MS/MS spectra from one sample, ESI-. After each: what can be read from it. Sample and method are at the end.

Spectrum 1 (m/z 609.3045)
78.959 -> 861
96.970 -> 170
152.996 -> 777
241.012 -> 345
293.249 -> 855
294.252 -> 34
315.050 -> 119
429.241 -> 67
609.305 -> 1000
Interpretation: Level 3: LPI 19:2 | C28H51O12P | [M-H]-. CE 27.5.
Assigned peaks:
- m/z 609.305 C28H50O12P- (precursor)
- m/z 429.241 C22H38O6P- loss of C6H12O6
- m/z 315.050 C9H16O10P-
- m/z 293.249 C19H33O2-
- m/z 241.012 C6H10O8P-
- m/z 152.996 C3H6O5P-
- m/z 96.970 H2O4P-
- m/z 78.959 O3P-

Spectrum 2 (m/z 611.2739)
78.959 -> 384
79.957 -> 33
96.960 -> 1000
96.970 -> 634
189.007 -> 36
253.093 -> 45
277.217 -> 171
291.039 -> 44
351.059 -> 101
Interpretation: Not annotated. CE 27.5.

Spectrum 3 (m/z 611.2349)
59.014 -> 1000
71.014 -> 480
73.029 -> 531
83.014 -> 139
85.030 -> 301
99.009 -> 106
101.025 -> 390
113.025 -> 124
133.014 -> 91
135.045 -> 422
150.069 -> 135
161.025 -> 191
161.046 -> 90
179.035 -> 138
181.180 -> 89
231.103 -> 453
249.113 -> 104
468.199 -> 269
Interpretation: The ion is C29H39O14-. Estimated probability 0.91. CE 27.5.
Assigned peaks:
- m/z 249.113 C14H17O4-
- m/z 231.103 C14H15O3-
- m/z 179.035 C9H7O4-
- m/z 161.046 C6H9O5-
- m/z 161.025 C9H5O3-
- m/z 150.069 C9H10O2-•
- m/z 135.045 C8H7O2-
- m/z 133.014 C4H5O5-
- m/z 113.025 C5H5O3-
- m/z 101.025 C4H5O3-
- m/z 99.009 C4H3O3-
- m/z 85.030 C4H5O2-
- m/z 83.014 C4H3O2-
- m/z 73.029 C3H5O2-
- m/z 71.014 C3H3O2-
- m/z 59.014 C2H3O2-

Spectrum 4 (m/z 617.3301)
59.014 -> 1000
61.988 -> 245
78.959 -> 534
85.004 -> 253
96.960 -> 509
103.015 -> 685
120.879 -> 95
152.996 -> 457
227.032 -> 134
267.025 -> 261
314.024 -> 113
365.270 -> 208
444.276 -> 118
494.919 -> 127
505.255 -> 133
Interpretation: Not annotated. CE 27.5.

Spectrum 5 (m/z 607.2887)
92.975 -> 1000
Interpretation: Unknown. CE 27.5.

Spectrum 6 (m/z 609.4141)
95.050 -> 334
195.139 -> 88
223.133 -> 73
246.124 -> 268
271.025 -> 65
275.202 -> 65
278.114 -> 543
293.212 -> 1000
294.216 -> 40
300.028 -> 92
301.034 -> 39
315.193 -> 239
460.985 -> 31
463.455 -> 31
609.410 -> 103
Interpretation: Unknown. CE 27.5.

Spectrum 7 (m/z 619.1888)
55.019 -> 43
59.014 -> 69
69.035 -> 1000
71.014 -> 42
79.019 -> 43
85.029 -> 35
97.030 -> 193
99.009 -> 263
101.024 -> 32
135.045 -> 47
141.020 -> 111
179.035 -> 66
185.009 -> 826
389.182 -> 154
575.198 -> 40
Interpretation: Tentative composition C26H35O17-. Estimated probability 0.58. CE 27.5.
Assigned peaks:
- m/z 575.198 C25H35O15- loss of CO2
- m/z 389.182 C18H29O9-
- m/z 185.009 C7H5O6-
- m/z 179.035 C9H7O4-
- m/z 141.020 C6H5O4-
- m/z 135.045 C8H7O2-
- m/z 99.009 C4H3O3-
- m/z 97.030 C5H5O2-
- m/z 79.019 C5H3O-
- m/z 71.014 C3H3O2-
- m/z 69.035 C4H5O-
- m/z 59.014 C2H3O2-
- m/z 55.019 C3H3O-

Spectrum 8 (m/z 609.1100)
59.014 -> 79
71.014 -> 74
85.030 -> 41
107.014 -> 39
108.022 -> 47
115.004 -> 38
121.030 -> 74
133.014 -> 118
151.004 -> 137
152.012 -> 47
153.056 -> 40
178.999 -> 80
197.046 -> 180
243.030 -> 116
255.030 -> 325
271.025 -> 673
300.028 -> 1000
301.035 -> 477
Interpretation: Likely formula C26H26O17 ([M-H]-, ion C26H25O17-). Likely class: Flavonoids. Estimated probability 0.96. CE 27.5.
Structure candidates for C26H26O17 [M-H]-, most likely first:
- O=C(O)C1OC(Oc2c(-c3ccc(O)c(O)c3)oc3cc(O)cc(O)c3c2=O)C(OC2OCC(O)C(O)C2O)C(O)C1O 0.08
- O=C(O)C1OC(Oc2c(-c3ccc(O)c(O)c3)oc3cc(O)cc(O)c3c2=O)C(OC2OCC(O)(CO)C2O)C(O)C1O 0.07
- none of these 0.85
Assigned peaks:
- m/z 301.035 C15H9O7-
- m/z 300.028 C15H8O7-•
- m/z 243.030 C13H7O5-
- m/z 197.046 C9H9O5-
- m/z 153.056 C8H9O3-
- m/z 133.014 C4H5O5-
- m/z 121.030 C7H5O2-
- m/z 85.030 C4H5O2-
- m/z 71.014 C3H3O2-
- m/z 59.014 C2H3O2-

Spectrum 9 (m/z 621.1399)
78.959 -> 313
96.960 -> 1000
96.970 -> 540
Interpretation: Unassigned. CE 27.5.

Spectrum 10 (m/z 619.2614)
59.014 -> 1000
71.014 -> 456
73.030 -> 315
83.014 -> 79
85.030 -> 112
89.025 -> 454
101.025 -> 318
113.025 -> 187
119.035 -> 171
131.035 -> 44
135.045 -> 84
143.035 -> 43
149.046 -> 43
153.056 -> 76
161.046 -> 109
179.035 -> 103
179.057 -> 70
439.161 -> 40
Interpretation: The ion is C28H43O15-. Estimated probability 0.99. CE 27.5.
Assigned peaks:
- m/z 439.161 C21H27O10- loss of C7H16O5
- m/z 179.057 C6H11O6-
- m/z 179.035 C9H7O4-
- m/z 161.046 C6H9O5-
- m/z 153.056 C8H9O3-
- m/z 149.046 C5H9O5-
- m/z 143.035 C6H7O4-
- m/z 135.045 C8H7O2-
- m/z 131.035 C5H7O4-
- m/z 119.035 C4H7O4-
- m/z 113.025 C5H5O3-
- m/z 101.025 C4H5O3-
- m/z 89.025 C3H5O3-
- m/z 85.030 C4H5O2-
- m/z 83.014 C4H3O2-
- m/z 73.030 C3H5O2-
- m/z 71.014 C3H3O2-
- m/z 59.014 C2H3O2-

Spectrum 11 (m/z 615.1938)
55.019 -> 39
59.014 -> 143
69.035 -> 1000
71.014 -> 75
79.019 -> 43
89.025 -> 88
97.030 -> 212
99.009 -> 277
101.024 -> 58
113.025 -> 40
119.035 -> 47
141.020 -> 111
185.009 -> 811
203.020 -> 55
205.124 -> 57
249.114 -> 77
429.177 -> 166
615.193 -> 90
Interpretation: Likely formula C27H36O16 ([M-H]-, ion C27H35O16-). Estimated probability 0.88. CE 27.5.
Assigned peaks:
- m/z 615.193 C27H35O16- (precursor)
- m/z 429.177 C20H29O10- loss of C7H6O6
- m/z 249.114 C14H17O4-
- m/z 205.124 C13H17O2-
- m/z 203.020 C7H7O7-
- m/z 185.009 C7H5O6-
- m/z 141.020 C6H5O4-
- m/z 119.035 C4H7O4-
- m/z 113.025 C5H5O3-
- m/z 101.024 C4H5O3-
- m/z 99.009 C4H3O3-
- m/z 97.030 C5H5O2-
- m/z 89.025 C3H5O3-
- m/z 79.019 C5H3O-
- m/z 71.014 C3H3O2-
- m/z 69.035 C4H5O-
- m/z 59.014 C2H3O2-

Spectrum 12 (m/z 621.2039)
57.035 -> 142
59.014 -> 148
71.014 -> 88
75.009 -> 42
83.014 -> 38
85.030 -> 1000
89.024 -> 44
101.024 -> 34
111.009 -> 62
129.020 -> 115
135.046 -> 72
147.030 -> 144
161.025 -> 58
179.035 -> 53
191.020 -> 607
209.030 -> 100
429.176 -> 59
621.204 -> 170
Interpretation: Likely formula C26H38O17 ([M-H]-, ion C26H37O17-). Estimated probability 0.98. CE 27.5.
Assigned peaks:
- m/z 621.204 C26H37O17- (precursor)
- m/z 429.176 C20H29O10- loss of C6H8O7
- m/z 209.030 C6H9O8-
- m/z 191.020 C6H7O7-
- m/z 179.035 C9H7O4-
- m/z 161.025 C9H5O3-
- m/z 147.030 C5H7O5-
- m/z 135.046 C8H7O2-
- m/z 129.020 C5H5O4-
- m/z 111.009 C5H3O3-
- m/z 89.024 C3H5O3-
- m/z 85.030 C4H5O2-
- m/z 75.009 C2H3O3-
- m/z 71.014 C3H3O2-
- m/z 59.014 C2H3O2-
- m/z 57.035 C3H5O-

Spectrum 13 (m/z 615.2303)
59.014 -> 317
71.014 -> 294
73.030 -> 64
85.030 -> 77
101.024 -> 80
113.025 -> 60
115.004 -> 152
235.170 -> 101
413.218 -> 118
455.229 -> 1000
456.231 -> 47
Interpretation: Tentative composition C28H39O15-. Estimated probability 0.84. CE 27.5.
Assigned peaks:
- m/z 455.229 C23H35O9- loss of C5H4O6
- m/z 413.218 C21H33O8-
- m/z 235.170 C15H23O2-
- m/z 115.004 C4H3O4-
- m/z 113.025 C5H5O3-
- m/z 101.024 C4H5O3-
- m/z 85.030 C4H5O2-
- m/z 73.030 C3H5O2-
- m/z 71.014 C3H3O2-
- m/z 59.014 C2H3O2-

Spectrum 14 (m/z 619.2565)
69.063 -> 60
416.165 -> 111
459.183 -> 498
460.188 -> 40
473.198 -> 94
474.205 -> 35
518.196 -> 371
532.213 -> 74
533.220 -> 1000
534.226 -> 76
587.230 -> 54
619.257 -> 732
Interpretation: Not annotated. CE 27.5.

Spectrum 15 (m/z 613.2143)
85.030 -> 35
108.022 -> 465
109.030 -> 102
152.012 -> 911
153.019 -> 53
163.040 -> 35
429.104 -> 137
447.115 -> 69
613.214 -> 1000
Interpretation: Likely formula C28H38O15 ([M-H]-, ion C28H37O15-). Estimated probability 0.97. CE 27.5.
Structure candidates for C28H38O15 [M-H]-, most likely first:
- C=CC(C)(O)CCC=C(C)C(=O)OC(=O)c1cc(OC2OC(CO)C(O)C(O)C2OC2OCC(O)(CO)C2O)ccc1O 0.17
- C=CC(C)(O)CCC=C(C)C(=O)OCC1(O)COC(OC2C(Oc3ccc(O)c(C(=O)O)c3)OC(CO)C(O)C2O)C1O (in silico) 0.09
- none of these 0.74
Assigned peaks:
- m/z 613.214 C28H37O15- (precursor)
- m/z 447.115 C18H23O13- loss of C10H14O2
- m/z 429.104 C18H21O12- loss of C10H16O3
- m/z 153.019 C7H5O4-
- m/z 152.012 C7H4O4-•
- m/z 109.030 C6H5O2-
- m/z 108.022 C6H4O2-•

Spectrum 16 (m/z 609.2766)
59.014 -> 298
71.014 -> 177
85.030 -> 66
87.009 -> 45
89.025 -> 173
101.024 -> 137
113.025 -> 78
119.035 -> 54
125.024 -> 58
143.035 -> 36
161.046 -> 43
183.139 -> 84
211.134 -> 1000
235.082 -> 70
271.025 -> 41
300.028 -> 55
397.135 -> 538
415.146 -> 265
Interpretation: The ion is C27H45O15-. Estimated probability 0.98. CE 27.5.
Assigned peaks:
- m/z 415.146 C15H27O13- loss of C12H18O2
- m/z 397.135 C15H25O12-
- m/z 235.082 C9H15O7-
- m/z 211.134 C12H19O3-
- m/z 183.139 C11H19O2-
- m/z 161.046 C6H9O5-
- m/z 125.024 C6H5O3-
- m/z 119.035 C4H7O4-
- m/z 113.025 C5H5O3-
- m/z 101.024 C4H5O3-
- m/z 89.025 C3H5O3-
- m/z 87.009 C3H3O3-
- m/z 85.030 C4H5O2-
- m/z 71.014 C3H3O2-
- m/z 59.014 C2H3O2-

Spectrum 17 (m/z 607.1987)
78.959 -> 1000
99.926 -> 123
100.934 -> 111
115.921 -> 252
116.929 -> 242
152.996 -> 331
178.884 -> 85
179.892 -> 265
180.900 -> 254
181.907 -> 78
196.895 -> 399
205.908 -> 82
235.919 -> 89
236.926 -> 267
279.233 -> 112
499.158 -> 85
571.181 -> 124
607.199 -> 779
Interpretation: No confident match or formula. CE 27.5.

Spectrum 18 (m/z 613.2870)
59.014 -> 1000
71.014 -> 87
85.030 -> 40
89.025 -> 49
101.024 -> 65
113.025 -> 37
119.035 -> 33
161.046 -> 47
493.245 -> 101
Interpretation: The ion is C30H45O13-. Estimated probability 0.95. CE 27.5.
Assigned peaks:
- m/z 493.245 C26H37O9- loss of C4H8O4
- m/z 161.046 C6H9O5-
- m/z 101.024 C4H5O3-
- m/z 89.025 C3H5O3-
- m/z 85.030 C4H5O2-
- m/z 71.014 C3H3O2-
- m/z 59.014 C2H3O2-

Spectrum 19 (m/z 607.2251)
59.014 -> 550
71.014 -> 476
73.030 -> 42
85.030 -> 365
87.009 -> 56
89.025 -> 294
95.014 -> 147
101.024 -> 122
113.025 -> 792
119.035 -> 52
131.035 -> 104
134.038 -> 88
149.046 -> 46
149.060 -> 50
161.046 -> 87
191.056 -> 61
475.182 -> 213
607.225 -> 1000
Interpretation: The ion is C26H39O16-. Likely class: Organooxygen compounds. Estimated probability 1.00. CE 27.5.
Assigned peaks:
- m/z 607.225 C26H39O16- (precursor)
- m/z 475.182 C21H31O12- loss of C5H8O4
- m/z 191.056 C7H11O6-
- m/z 161.046 C6H9O5-
- m/z 149.060 C9H9O2-
- m/z 149.046 C5H9O5-
- m/z 134.038 C8H6O2-•
- m/z 131.035 C5H7O4-
- m/z 119.035 C4H7O4-
- m/z 113.025 C5H5O3-
- m/z 101.024 C4H5O3-
- m/z 95.014 C5H3O2-
- m/z 89.025 C3H5O3-
- m/z 87.009 C3H3O3-
- m/z 85.030 C4H5O2-
- m/z 73.030 C3H5O2-
- m/z 71.014 C3H3O2-
- m/z 59.014 C2H3O2-

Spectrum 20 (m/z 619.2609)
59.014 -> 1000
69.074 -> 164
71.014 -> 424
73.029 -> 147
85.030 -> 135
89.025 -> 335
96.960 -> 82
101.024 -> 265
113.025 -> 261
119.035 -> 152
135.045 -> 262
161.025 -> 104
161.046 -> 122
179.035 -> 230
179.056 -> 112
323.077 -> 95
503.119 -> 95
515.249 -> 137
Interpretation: The ion is C28H43O15-. Estimated probability 0.99. CE 27.5.
Assigned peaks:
- m/z 323.077 C15H15O8-
- m/z 179.056 C6H11O6-
- m/z 179.035 C9H7O4-
- m/z 161.046 C6H9O5-
- m/z 161.025 C9H5O3-
- m/z 135.045 C8H7O2-
- m/z 119.035 C4H7O4-
- m/z 113.025 C5H5O3-
- m/z 101.024 C4H5O3-
- m/z 89.025 C3H5O3-
- m/z 85.030 C4H5O2-
- m/z 73.029 C3H5O2-
- m/z 71.014 C3H3O2-
- m/z 59.014 C2H3O2-

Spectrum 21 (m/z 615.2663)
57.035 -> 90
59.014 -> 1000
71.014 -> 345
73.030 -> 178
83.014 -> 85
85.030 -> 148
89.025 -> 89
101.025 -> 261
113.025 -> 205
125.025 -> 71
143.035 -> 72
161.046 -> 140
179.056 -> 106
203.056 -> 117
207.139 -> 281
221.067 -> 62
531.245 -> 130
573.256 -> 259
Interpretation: Likely formula C29H44O14 ([M-H]-, ion C29H43O14-). Estimated probability 0.95. CE 27.5.
Assigned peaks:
- m/z 573.256 C27H41O13- loss of C2H2O
- m/z 531.245 C25H39O12- loss of C4H4O2
- m/z 221.067 C8H13O7-
- m/z 207.139 C13H19O2-
- m/z 203.056 C8H11O6-
- m/z 179.056 C6H11O6-
- m/z 161.046 C6H9O5-
- m/z 143.035 C6H7O4-
- m/z 125.025 C6H5O3-
- m/z 113.025 C5H5O3-
- m/z 101.025 C4H5O3-
- m/z 89.025 C3H5O3-
- m/z 85.030 C4H5O2-
- m/z 83.014 C4H3O2-
- m/z 73.030 C3H5O2-
- m/z 71.014 C3H3O2-
- m/z 59.014 C2H3O2-
- m/z 57.035 C3H5O-

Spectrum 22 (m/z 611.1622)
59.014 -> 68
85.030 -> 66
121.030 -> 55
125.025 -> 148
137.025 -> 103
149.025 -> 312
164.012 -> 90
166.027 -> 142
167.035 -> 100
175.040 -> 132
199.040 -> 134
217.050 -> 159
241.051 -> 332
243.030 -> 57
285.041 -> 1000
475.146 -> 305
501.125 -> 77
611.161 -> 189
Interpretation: Likely formula C27H32O16 ([M-H]-, ion C27H31O16-). Estimated probability 0.99. CE 27.5.
Assigned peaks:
- m/z 611.161 C27H31O16- (precursor)
- m/z 501.125 C21H25O14- loss of C6H6O2
- m/z 475.146 C20H27O13- loss of C7H4O3
- m/z 285.041 C15H9O6-
- m/z 243.030 C13H7O5-
- m/z 241.051 C14H9O4-
- m/z 217.050 C12H9O4-
- m/z 199.040 C12H7O3-
- m/z 175.040 C10H7O3-
- m/z 167.035 C8H7O4-
- m/z 166.027 C8H6O4-•
- m/z 149.025 C8H5O3-
- m/z 137.025 C7H5O3-
- m/z 125.025 C6H5O3-
- m/z 121.030 C7H5O2-
- m/z 85.030 C4H5O2-
- m/z 59.014 C2H3O2-

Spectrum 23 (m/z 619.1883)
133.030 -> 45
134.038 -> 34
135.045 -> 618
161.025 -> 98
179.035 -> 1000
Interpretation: Likely formula C26H36O17 ([M-H]-, ion C26H35O17-). Estimated probability 0.85. CE 27.5.
Structure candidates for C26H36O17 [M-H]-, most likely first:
- CC1OC(OC(C(O)C=O)C(OC(=O)C=Cc2ccc(O)c(O)c2)C(O)COC2OCC(O)(CO)C2O)C(O)C(O)C1O 0.10
- none of these 0.90
Assigned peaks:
- m/z 179.035 C9H7O4-
- m/z 161.025 C9H5O3-
- m/z 135.045 C8H7O2-
- m/z 133.030 C8H5O2-

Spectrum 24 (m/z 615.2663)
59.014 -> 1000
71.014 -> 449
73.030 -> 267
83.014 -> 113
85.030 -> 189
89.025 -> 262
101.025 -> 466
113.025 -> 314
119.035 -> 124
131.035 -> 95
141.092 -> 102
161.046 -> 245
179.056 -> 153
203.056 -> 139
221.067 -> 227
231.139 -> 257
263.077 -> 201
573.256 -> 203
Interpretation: Likely formula C29H44O14 ([M-H]-, ion C29H43O14-). Estimated probability 0.97. CE 27.5.
Assigned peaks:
- m/z 573.256 C27H41O13- loss of C2H2O
- m/z 263.077 C10H15O8-
- m/z 231.139 C15H19O2-
- m/z 221.067 C8H13O7-
- m/z 203.056 C8H11O6-
- m/z 179.056 C6H11O6-
- m/z 161.046 C6H9O5-
- m/z 141.092 C8H13O2-
- m/z 131.035 C5H7O4-
- m/z 119.035 C4H7O4-
- m/z 113.025 C5H5O3-
- m/z 101.025 C4H5O3-
- m/z 89.025 C3H5O3-
- m/z 85.030 C4H5O2-
- m/z 83.014 C4H3O2-
- m/z 73.030 C3H5O2-
- m/z 71.014 C3H3O2-
- m/z 59.014 C2H3O2-

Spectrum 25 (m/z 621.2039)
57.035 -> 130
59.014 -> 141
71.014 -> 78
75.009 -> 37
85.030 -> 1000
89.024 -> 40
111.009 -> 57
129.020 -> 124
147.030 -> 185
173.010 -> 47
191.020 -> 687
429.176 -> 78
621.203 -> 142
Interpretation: Likely formula C26H38O17 ([M-H]-, ion C26H37O17-). Estimated probability 0.98. CE 27.5.
Assigned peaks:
- m/z 621.203 C26H37O17- (precursor)
- m/z 429.176 C20H29O10- loss of C6H8O7
- m/z 191.020 C6H7O7-
- m/z 173.010 C6H5O6-
- m/z 147.030 C5H7O5-
- m/z 129.020 C5H5O4-
- m/z 111.009 C5H3O3-
- m/z 89.024 C3H5O3-
- m/z 85.030 C4H5O2-
- m/z 71.014 C3H3O2-
- m/z 59.014 C2H3O2-
- m/z 57.035 C3H5O-

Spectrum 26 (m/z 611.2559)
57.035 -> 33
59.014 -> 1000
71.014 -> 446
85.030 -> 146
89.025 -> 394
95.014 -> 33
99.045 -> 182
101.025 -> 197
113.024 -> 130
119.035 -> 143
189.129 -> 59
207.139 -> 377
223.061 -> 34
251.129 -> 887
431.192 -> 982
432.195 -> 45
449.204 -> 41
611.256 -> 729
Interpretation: The ion is C26H43O16-. Estimated probability 0.98. CE 27.5.
Assigned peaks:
- m/z 611.256 C26H43O16- (precursor)
- m/z 449.204 C20H33O11- loss of C6H10O5
- m/z 431.192 C20H31O10- loss of C6H12O6
- m/z 251.129 C14H19O4-
- m/z 207.139 C13H19O2-
- m/z 189.129 C13H17O-
- m/z 119.035 C4H7O4-
- m/z 113.024 C5H5O3-
- m/z 101.025 C4H5O3-
- m/z 99.045 C5H7O2-
- m/z 89.025 C3H5O3-
- m/z 85.030 C4H5O2-
- m/z 71.014 C3H3O2-
- m/z 59.014 C2H3O2-

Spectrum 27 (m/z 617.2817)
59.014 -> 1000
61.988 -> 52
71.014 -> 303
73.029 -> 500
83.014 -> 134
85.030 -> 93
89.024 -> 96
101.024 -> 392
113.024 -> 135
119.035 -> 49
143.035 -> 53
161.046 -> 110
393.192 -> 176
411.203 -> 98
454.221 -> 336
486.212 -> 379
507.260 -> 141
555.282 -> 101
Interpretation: Formula only (level 4): ion C29H45O14-; adduct uncertain. CE 27.5.
Assigned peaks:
- m/z 555.282 C28H43O11- loss of CH2O3
- m/z 507.260 C27H39O9- loss of C2H6O5
- m/z 486.212 C23H34O11-•
- m/z 454.221 C23H34O9-•
- m/z 411.203 C21H31O8-
- m/z 393.192 C21H29O7-
- m/z 161.046 C6H9O5-
- m/z 143.035 C6H7O4-
- m/z 119.035 C4H7O4-
- m/z 113.024 C5H5O3-
- m/z 101.024 C4H5O3-
- m/z 89.024 C3H5O3-
- m/z 85.030 C4H5O2-
- m/z 83.014 C4H3O2-
- m/z 73.029 C3H5O2-
- m/z 71.014 C3H3O2-
- m/z 59.014 C2H3O2-

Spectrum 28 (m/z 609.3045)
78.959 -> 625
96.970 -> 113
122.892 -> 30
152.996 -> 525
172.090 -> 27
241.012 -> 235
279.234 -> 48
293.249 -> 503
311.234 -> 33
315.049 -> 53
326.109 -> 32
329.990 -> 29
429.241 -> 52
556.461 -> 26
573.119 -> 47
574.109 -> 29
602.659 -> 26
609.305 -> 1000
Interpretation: [M-H]- of LPI 19:2, C28H51O12P (rule-based lipid annotation). Double-bond position and branching are not determined. CE 27.5.
Assigned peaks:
- m/z 609.305 C28H50O12P- (precursor)
- m/z 429.241 C22H38O6P- loss of C6H12O6
- m/z 315.049 C9H16O10P-
- m/z 293.249 C19H33O2-
- m/z 279.234 C18H31O2-
- m/z 241.012 C6H10O8P-
- m/z 152.996 C3H6O5P-
- m/z 96.970 H2O4P-
- m/z 78.959 O3P-

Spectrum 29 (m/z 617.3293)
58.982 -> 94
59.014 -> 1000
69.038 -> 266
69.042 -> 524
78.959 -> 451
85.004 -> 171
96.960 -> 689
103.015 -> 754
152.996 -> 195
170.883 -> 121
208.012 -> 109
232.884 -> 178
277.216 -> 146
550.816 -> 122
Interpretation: Unassigned. CE 27.5.

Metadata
Species named by the depositors: Leonurus japonicus
MS platform: Q Exactive
Dataset: Reference metabolome of Leonurus japonicus, several tissues, redundant spectra removed
